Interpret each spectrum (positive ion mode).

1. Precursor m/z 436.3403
69.070 49 (C5H9+)
81.070 96 (C6H9+)
83.086 26 (C6H11+)
93.070 49 (C7H9+)
95.085 86 (C7H11+)
99.081 30 (C6H11O+)
105.070 50 (C8H9+)
107.086 66 (C8H11+)
109.101 100 (C8H13+)
119.086 54 (C9H11+)
121.101 60
123.117 41 (C9H15+)
131.085 32 (C10H11+)
133.101 62 (C10H13+)
135.117 48 (C10H15+)
145.101 95 (C11H13+)
147.117 49 (C11H15+)
149.096 54 (C10H13O+)
149.133 34 (C11H17+)
157.102 26 (C12H13+)
159.117 56 (C12H15+)
161.133 43 (C12H17+)
165.091 33 (C10H13O2+)
171.117 29 (C13H15+)
173.132 33 (C13H17+)
175.149 27 (C13H19+)
187.148 27 (C14H19+)
199.149 26 (C15H19+)
201.164 31 (C15H21+)
309.257 97 (C23H33+)
310.259 29
355.264 73 (C24H35O2+)
373.274 96 (C24H37O3+)
391.283 34 (C24H39O4+)
399.325 33
436.342 58 (C26H46NO4+ (precursor))
Assignment: The ion is C26H46NO4+. Likely class: Steroids and steroid derivatives. RT = 4.7 min

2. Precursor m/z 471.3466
67.055 21 (C5H7+)
69.070 37 (C5H9+)
79.021 68
81.070 63 (C6H9+)
93.070 33 (C7H9+)
95.086 68 (C7H11+)
99.080 21 (C6H11O+)
105.070 26 (C8H9+)
107.085 51 (C8H11+)
109.101 100 (C8H13+)
119.085 41 (C9H11+)
121.101 55
123.117 38 (C9H15+)
125.096 16 (C8H13O+)
131.085 18 (C10H11+)
133.101 39 (C10H13+)
135.117 37 (C10H15+)
137.096 14 (C9H13O+)
145.101 29 (C11H13+)
147.117 35 (C11H15+)
149.096 69 (C10H13O+)
149.133 17 (C11H17+)
151.112 18 (C10H15O+)
157.101 14 (C12H13+)
159.117 27 (C12H15+)
161.133 26 (C12H17+)
165.091 46 (C10H13O2+)
171.116 17 (C13H15+)
173.133 27 (C13H17+)
175.148 22 (C13H19+)
187.148 15 (C14H19+)
189.164 17 (C14H21+)
447.348 17
449.257 17
453.288 20
453.342 19
Assignment: The ion is C30H47O4+. Likely class: Prenol lipids. RT = 4.9 min.
Possible structures for C30H46O4 [M+H]+ (probability): enoxolone, CC1(C(=O)O)CCC2(C)CCC3(C)C(=CC(=O)C4C5(C)CCC(O)C(C)(C)C5CCC43C)C2C1 0.20; 11-Keto-beta-boswellic acid, CC1CCC2(C)CCC3(C)C(=CC(=O)C4C5(C)CCC(O)C(C)(C(=O)O)C5CCC43C)C2C1C 0.07; not listed 0.73

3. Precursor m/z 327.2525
57.070 7 (C4H9+)
67.055 20 (C5H7+)
69.070 9 (C5H9+)
71.086 36 (C5H11+)
79.054 10 (C6H7+)
81.070 21 (C6H9+)
83.086 12 (C6H11+)
85.065 7 (C5H9O+)
93.070 18 (C7H9+)
95.086 19 (C7H11+)
97.101 11 (C7H13+)
98.984 7
99.080 42 (C6H11O+)
107.086 16 (C8H11+)
109.101 17 (C8H13+)
119.086 8 (C9H11+)
121.101 14
125.096 11 (C8H13O+)
127.112 11 (C8H15O+)
133.101 13 (C10H13+)
135.117 19 (C10H15+)
141.127 48 (C9H17O+)
145.101 8 (C11H13+)
147.117 7 (C11H15+)
149.132 8 (C11H17+)
151.112 13 (C10H15O+)
153.127 8 (C10H17O+)
161.132 12 (C12H17+)
163.112 14 (C11H15O+)
169.122 22 (C10H17O2+)
179.143 8 (C12H19O+)
259.206 10 (C18H27O+)
277.216 57 (C18H29O2+)
278.219 14
295.226 100 (C18H31O3+)
296.230 20
Assignment: Likely formula C19H34O4 ([M+H]+, ion C19H35O4+). RT = 4.9 min.
Possible structures for C19H34O4 [M+H]+ (probability): CCCCCC(=O)CCCC(=O)CCCCCCCC(=O)OC (in silico) 0.12; not listed 0.88

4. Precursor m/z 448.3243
69.070 10 (C5H9+)
75.027 100 (C3H7S+)
81.070 18 (C6H9+)
92.053 28 (C3H10NS+)
93.070 12 (C7H9+)
95.086 23 (C7H11+)
105.070 7 (C8H9+)
107.086 14 (C8H11+)
109.101 19 (C8H13+)
119.085 10 (C9H11+)
121.101 15
123.117 9 (C9H15+)
133.101 15 (C10H13+)
135.080 12 (C9H11O+)
135.117 12 (C10H15+)
145.101 11 (C11H13+)
147.117 17 (C11H15+)
149.096 11 (C10H13O+)
149.133 10 (C11H17+)
151.075 9 (C9H11O2+)
159.117 16 (C12H15+)
161.133 13 (C12H17+)
173.132 9 (C13H17+)
174.095 11 (C8H16NOS+)
175.112 22 (C12H15O+)
175.148 8 (C13H19+)
189.127 8 (C13H17O+)
201.164 9 (C15H21+)
215.179 12 (C16H23+)
243.211 8 (C18H27+)
321.257 8 (C24H33+)
339.268 12 (C24H35O+)
395.293 7
430.314 55 (C27H44NOS+)
431.317 24
448.326 14 (C27H46NO2S+ (precursor))
Assignment: Best ion formula, uncertain: C27H46NO2S+. RT = 4.9 min

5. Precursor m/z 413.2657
69.070 1 (C5H9+)
81.070 2 (C6H9+)
93.070 1 (C7H9+)
95.085 2 (C7H11+)
105.070 1 (C8H9+)
107.086 2 (C8H11+)
109.101 2 (C8H13+)
119.086 2 (C9H11+)
121.101 2
123.117 1 (C9H15+)
133.101 2 (C10H13+)
135.117 2 (C10H15+)
145.101 2 (C11H13+)
147.117 3 (C11H15+)
157.101 1 (C12H13+)
159.117 2 (C12H15+)
161.133 2 (C12H17+)
171.117 1 (C13H15+)
173.132 1 (C13H17+)
185.132 1 (C14H17+)
187.148 1 (C14H19+)
199.148 1 (C15H19+)
211.148 1 (C16H19+)
213.164 2 (C16H21+)
227.180 1 (C17H23+)
229.159 1 (C16H21O+)
241.195 1 (C18H25+)
247.169 1
261.185 1 (C17H25O2+)
319.242 2
337.252 6
355.263 18
359.286 2
373.274 5
395.294 1
413.266 100 (C24H38NaO4+ (precursor))
Assignment: The ion is C24H38NaO4+. RT = 5.0 min

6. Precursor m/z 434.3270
69.070 25 (C5H9+)
81.070 46 (C6H9+)
93.070 34 (C7H9+)
95.086 72 (C7H11+)
99.080 26 (C6H11O+)
105.070 23 (C8H9+)
107.086 50 (C8H11+)
109.101 60 (C8H13+)
119.086 100 (C9H11+)
120.089 42
121.101 42
123.117 19 (C9H15+)
131.085 17 (C10H11+)
133.101 28 (C10H13+)
135.080 30 (C9H11O+)
135.117 35 (C10H15+)
141.091 22 (C8H13O2+)
145.101 27 (C11H13+)
147.117 38 (C11H15+)
149.096 57 (C10H13O+)
149.133 23 (C11H17+)
159.117 26 (C12H15+)
161.132 32 (C12H17+)
173.132 23 (C13H17+)
175.148 18 (C13H19+)
187.148 22 (C14H19+)
199.149 20 (C15H19+)
201.164 19 (C15H21+)
255.211 26 (C19H27+)
273.220 40 (C19H29O+)
381.318 18
397.310 53
398.314 22
399.327 18
415.320 23
434.327 38 (C26H44NO4+ (precursor))
Assignment: The ion is C26H44NO4+. RT = 4.8 min.
Possible structures for C26H43NO4 [M+H]+ (probability): Glycolithocholic acid, CC(CCC(=O)NCC(=O)O)C1CCC2C3CCC4CC(O)CCC4(C)C3CCC12C 0.15; not listed 0.85

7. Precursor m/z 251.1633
55.055 8 (C4H7+)
57.070 60 (C4H9+)
67.055 15 (C5H7+)
69.070 10 (C5H9+)
79.055 13 (C6H7+)
81.070 46 (C6H9+)
83.085 10 (C6H11+)
93.069 9 (C7H9+)
95.086 44 (C7H11+)
104.107 11
105.070 7 (C8H9+)
107.086 15 (C8H11+)
109.101 36 (C8H13+)
119.085 7 (C9H11+)
121.101 20
123.117 24 (C9H15+)
135.080 13 (C9H11O+)
135.117 17 (C10H15+)
136.083 8
137.132 14 (C10H17+)
139.039 13 (C7H7O3+)
149.095 7 (C10H13O+)
149.132 8 (C11H17+)
159.117 10 (C12H15+)
177.126 7
181.123 11 (C11H17O2+)
191.107 27 (C12H15O2+)
191.180 15
195.102 81 (C11H15O3+)
195.138 11 (C12H19O2+)
196.105 11
209.131 10
215.179 20
233.154 16 (C15H21O2+)
233.189 27
251.163 100 (C15H23O3+ (precursor))
Assignment: Likely formula C15H22O3 ([M+H]+, ion C15H23O3+). RT = 4.9 min.
Possible structures for C15H22O3 [M+H]+ (probability): 3,5-Di-Tert-Butyl-4-Hydroxybenzoic Acid, CC(C)(C)c1cc(C(=O)O)cc(C(C)(C)C)c1O 0.15; not listed 0.85

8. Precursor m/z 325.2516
55.055 8 (C4H7+)
67.055 11 (C5H7+)
79.054 9 (C6H7+)
81.070 21 (C6H9+)
83.085 9 (C6H11+)
93.070 15 (C7H9+)
95.086 25 (C7H11+)
97.101 7 (C7H13+)
99.080 7 (C6H11O+)
105.070 14 (C8H9+)
107.085 16 (C8H11+)
109.101 17 (C8H13+)
119.086 15 (C9H11+)
121.101 11
131.085 7 (C10H11+)
133.101 14 (C10H13+)
135.080 7 (C9H11O+)
135.117 11 (C10H15+)
145.101 34 (C11H13+)
147.117 73 (C11H15+)
148.120 9
149.132 8 (C11H17+)
159.117 12 (C12H15+)
161.133 14 (C12H17+)
165.126 7 (C11H17O+)
173.131 8 (C13H17+)
197.132 9 (C15H17+)
199.147 8 (C15H19+)
211.147 7 (C16H19+)
213.163 9 (C16H21+)
215.180 11 (C16H23+)
255.209 7 (C19H27+)
275.199 9
288.202 10
307.238 18
325.250 100 (C23H33O+ (precursor))
Assignment: The ion is C23H33O+. RT = 4.8 min.
Possible structures for C23H36O3 [M+H-2H2O]+ (probability): CC(CCC(=O)O)C1CCC2C3CC=C4CC(O)CCC4C3CCC12C 0.14; not listed 0.86

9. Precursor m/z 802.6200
135.117 4 (C10H15+)
195.138 4 (C12H19O2+)
215.179 6 (C16H23+)
221.154 4 (C14H21O2+)
321.257 4 (C24H33+)
338.255 4 (C16H36NO6+)
339.268 11 (C24H35O+)
355.263 10 (C24H35O2+)
356.266 11
357.279 100 (C24H37O2+)
358.282 23
373.274 6 (C24H37O3+)
374.277 7
375.288 8 (C24H39O3+)
408.311 6 (C24H42NO4+)
409.314 7 (C21H45O7+)
410.325 7 (C24H44NO4+)
413.266 18 (C26H37O4+)
Assignment: The ion is C48H84NO8+. Another ion of the same compound would help confirm this. RT = 5.0 min

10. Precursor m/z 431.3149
69.070 18
81.070 28 (C6H9+)
93.070 20 (C7H9+)
95.086 49 (C7H11+)
97.101 12
105.070 12 (C8H9+)
107.086 35 (C8H11+)
109.101 34 (C8H13+)
119.086 100 (C9H11+)
121.101 30
123.117 20
133.101 24 (C10H13+)
135.080 81 (C9H11O+)
135.117 25 (C10H15+)
145.101 18 (C11H13+)
147.117 22 (C11H15+)
149.096 25 (C10H13O+)
149.132 12 (C11H17+)
151.075 11
157.101 11 (C12H13+)
159.117 20 (C12H15+)
161.096 12 (C11H13O+)
161.133 17 (C12H17+)
173.133 15 (C13H17+)
175.112 23 (C12H15O+)
176.115 12
185.132 12 (C14H17+)
187.112 20 (C13H15O+)
189.128 12 (C13H17O+)
211.148 17 (C16H19+)
235.170 14 (C15H23O2+)
269.190 17 (C19H25O+)
395.293 37 (C27H39O2+)
396.296 11
413.302 23
431.319 12 (C27H43O4+ (precursor))
Assignment: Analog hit: 9-acetyl-17-hydroxy-10,14-dimethyl-20-oxahexacyclo[11.9.0.0<2,10>.0<4,9>.0<14, 19>.0<19,21>]docosane | CC(=O)C12CCCCC1CC1C3CC4OC45CC(O)CCC5(C)C3CCC12C | [M+H]+ | delta +44.0262 | +C2H4O. So [M+H]+ of C27H42O4. Treat the relationship as a lead only. RT = 4.9 min

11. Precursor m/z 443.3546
69.070 9 (C5H9+)
81.070 10 (C6H9+)
93.070 5 (C7H9+)
95.086 11 (C7H11+)
107.086 7 (C8H11+)
109.101 15 (C8H13+)
111.117 4 (C8H15+)
119.086 5 (C9H11+)
121.101 8
123.117 8 (C9H15+)
133.101 5 (C10H13+)
135.117 6 (C10H15+)
139.112 4 (C9H15O+)
145.101 4 (C11H13+)
147.117 6 (C11H15+)
149.096 100 (C10H13O+)
149.132 4 (C11H17+)
150.100 10
159.117 8 (C12H15+)
161.133 7 (C12H17+)
189.127 19 (C13H17O+)
425.342 13 (C29H45O2+)
426.346 5
443.352 6 (C29H47O3+ (precursor))
Assignment: The ion is C29H47O3+. RT = 5.0 min

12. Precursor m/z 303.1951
69.070 3 (C5H9+)
81.070 6 (C6H9+)
83.086 3 (C6H11+)
91.054 4 (C7H7+)
93.070 3 (C7H9+)
95.086 10 (C7H11+)
97.101 3 (C7H13+)
105.070 3 (C8H9+)
107.086 3 (C8H11+)
109.101 8 (C8H13+)
119.086 3 (C9H11+)
121.101 22
123.117 6 (C9H15+)
131.086 4 (C10H11+)
133.101 6 (C10H13+)
137.060 4 (C8H9O2+)
137.096 23 (C9H13O+)
139.112 10 (C9H15O+)
145.101 3 (C11H13+)
147.117 7 (C11H15+)
149.096 11 (C10H13O+)
149.133 3 (C11H17+)
163.076 3 (C10H11O2+)
163.112 5 (C11H15O+)
167.107 5 (C10H15O2+)
175.112 3 (C12H15O+)
177.091 12 (C11H13O2+)
189.091 4 (C12H13O2+)
191.107 3 (C12H15O2+)
213.163 2 (C16H21+)
239.179 7 (C18H23+)
256.214 3
257.190 30 (C18H25O+)
258.193 8
285.184 5 (C19H25O2+)
303.195 100 (C19H27O3+ (precursor))
Assignment: The ion is C19H27O3+. Likely class: Prenol lipids. RT = 4.8 min

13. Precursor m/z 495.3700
67.055 7 (C5H7+)
69.070 10 (C5H9+)
81.070 23 (C6H9+)
83.086 5 (C6H11+)
85.065 8 (C5H9O+)
93.070 8 (C7H9+)
95.086 22 (C7H11+)
97.101 5 (C7H13+)
99.080 6 (C6H11O+)
104.070 7
107.085 13 (C8H11+)
109.101 21 (C8H13+)
119.086 6 (C9H11+)
121.101 11
123.117 13 (C9H15+)
133.101 7 (C10H13+)
135.117 11 (C10H15+)
145.101 6 (C11H13+)
147.117 7 (C11H15+)
149.096 100 (C10H13O+)
149.133 7 (C11H17+)
150.100 5
159.117 7 (C12H15+)
161.132 6 (C12H17+)
163.076 9 (C10H11O2+)
165.091 58 (C10H13O2+)
173.133 5 (C13H17+)
175.112 6 (C12H15O+)
189.127 31 (C13H17O+)
205.122 12 (C13H17O2+)
287.200 12
357.279 8
423.328 7 (C29H43O2+)
425.344 12
441.339 12 (C29H45O3+)
447.346 7 (C28H47O4+)
Assignment: Likely formula C29H50O6 ([M+H]+, ion C29H51O6+). RT = 4.9 min

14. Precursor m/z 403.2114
67.055 11 (C5H7+)
69.070 12 (C5H9+)
81.070 40 (C6H9+)
93.070 21 (C7H9+)
95.086 34 (C7H11+)
105.070 14 (C8H9+)
107.086 28 (C8H11+)
109.101 26 (C8H13+)
119.085 20 (C9H11+)
121.065 10 (C8H9O+)
121.101 29
123.117 17 (C9H15+)
133.101 19 (C10H13+)
135.117 28 (C10H15+)
145.101 16 (C11H13+)
147.117 23 (C11H15+)
149.096 39 (C10H13O+)
149.133 18 (C11H17+)
150.099 13
151.075 15 (C9H11O2+)
151.112 14 (C10H15O+)
155.034 24 (C7H7O4+)
159.117 22 (C12H15+)
161.132 15 (C12H17+)
165.091 100 (C10H13O2+)
177.091 11 (C11H13O2+)
177.128 13 (C12H17O+)
179.070 15 (C10H11O3+)
189.128 15 (C13H17O+)
199.148 14 (C15H19+)
203.107 20 (C13H15O2+)
205.122 25 (C13H17O2+)
209.081 11 (C11H13O4+)
221.081 31 (C12H13O4+)
384.334 11
385.200 35 (C23H29O5+)
Assignment: Best ion formula, uncertain: C23H31O6+. RT = 4.8 min

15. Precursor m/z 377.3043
67.055 15 (C5H7+)
69.070 19 (C5H9+)
81.070 38 (C6H9+)
85.065 100 (C5H9O+)
93.070 23 (C7H9+)
95.086 49 (C7H11+)
105.070 27 (C8H9+)
107.085 29 (C8H11+)
109.101 28 (C8H13+)
119.086 26 (C9H11+)
121.101 26
123.116 16 (C9H15+)
125.096 13 (C8H13O+)
131.086 15 (C10H11+)
133.101 28 (C10H13+)
135.117 27 (C10H15+)
145.101 28 (C11H13+)
147.117 34 (C11H15+)
149.133 21 (C11H17+)
159.117 36 (C12H15+)
161.133 30 (C12H17+)
165.091 22 (C10H13O2+)
173.133 23 (C13H17+)
175.148 16 (C13H19+)
187.148 12 (C14H19+)
199.149 14 (C15H19+)
213.163 19
215.180 19 (C16H23+)
227.179 17
241.195 17
289.217 27 (C19H29O2+)
341.284 75 (C24H37O+)
342.287 18
358.282 24
359.294 37 (C24H39O2+)
377.306 32 (C24H41O3+ (precursor))
Assignment: The ion is C24H41O3+. RT = 4.8 min

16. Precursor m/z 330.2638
55.055 30 (C4H7+)
67.055 76 (C5H7+)
69.070 45 (C5H9+)
71.086 31 (C5H11+)
79.054 40 (C6H7+)
81.070 100 (C6H9+)
83.049 21 (C5H7O+)
83.086 41 (C6H11+)
91.054 21 (C7H7+)
93.070 70 (C7H9+)
95.086 73 (C7H11+)
97.101 37 (C7H13+)
99.080 26 (C6H11O+)
105.070 27 (C8H9+)
107.086 53 (C8H11+)
109.101 55 (C8H13+)
119.086 31 (C9H11+)
121.101 47
123.117 22 (C9H15+)
125.096 40 (C8H13O+)
133.101 47 (C10H13+)
135.117 47 (C10H15+)
139.112 61 (C9H15O+)
147.117 26 (C11H15+)
149.096 86 (C10H13O+)
149.132 33 (C11H17+)
151.112 22 (C10H15O+)
159.117 25 (C12H15+)
161.133 23 (C12H17+)
173.117 32 (C9H17O3+)
189.112 43 (C9H17O4+)
195.138 41
277.216 90 (C18H29O2+)
278.219 21
285.185 21
295.226 36 (C18H31O3+)
Assignment: Likely formula C18H32O4 ([M+NH4]+, ion C18H36NO4+). RT = 4.9 min

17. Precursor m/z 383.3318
67.055 24 (C5H7+)
69.070 42 (C5H9+)
70.065 39
81.070 64 (C6H9+)
83.086 23 (C6H11+)
84.081 18
91.054 15 (C7H7+)
93.070 36 (C7H9+)
95.086 66 (C7H11+)
105.070 22 (C8H9+)
107.086 46 (C8H11+)
109.101 79 (C8H13+)
119.085 26 (C9H11+)
121.101 34
123.117 33 (C9H15+)
131.086 17 (C10H11+)
133.101 37 (C10H13+)
135.117 43 (C10H15+)
145.101 36 (C11H13+)
147.117 42 (C11H15+)
149.133 28 (C11H17+)
159.117 44 (C12H15+)
161.133 38 (C12H17+)
173.132 26 (C13H17+)
175.148 23 (C13H19+)
187.148 20 (C14H19+)
189.163 20 (C14H21+)
199.148 16 (C15H19+)
201.163 23 (C15H21+)
213.164 21 (C16H21+)
215.180 23 (C16H23+)
253.195 15 (C19H25+)
255.210 32 (C19H27+)
257.226 25 (C19H29+)
365.321 43 (C27H41+)
383.332 100 (C27H43O+ (precursor))
Assignment: The ion is best explained as C27H43O+. RT = 4.9 min

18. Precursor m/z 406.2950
145.101 10 (C11H13+)
147.117 27 (C11H15+)
161.133 4 (C12H17+)
165.127 5 (C11H17O+)
307.241 7 (C23H31+)
325.252 68 (C23H33O+)
326.256 17
335.237 8 (C24H31O+)
353.248 20 (C24H33O2+)
354.251 6
371.258 100 (C24H35O3+)
372.262 29
389.269 20 (C24H37O4+)
390.272 6
Assignment: Likely formula C24H36O4 ([M+NH4]+, ion C24H40NO4+). RT = 4.8 min.
Possible structures for C24H36O4 [M+NH4]+ (probability): 3,12-Diketocholanic acid, CC(CCC(=O)O)C1CCC2C3CCC4CC(=O)CCC4(C)C3CC(=O)C12C 0.45; 3,7-Diketocholanic acid, CC(CCC(=O)O)C1CCC2C3C(=O)CC4CC(=O)CCC4(C)C3CCC12C 0.07; not listed 0.48

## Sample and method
Species: Rattus norvegicus
Mass spectrometer: Q Exactive
Preparation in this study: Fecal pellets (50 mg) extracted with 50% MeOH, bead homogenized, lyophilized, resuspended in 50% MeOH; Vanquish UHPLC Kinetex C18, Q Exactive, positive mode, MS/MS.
Material: feces
Title: ONR RatStudy
Keywords: Sleep Deprivation
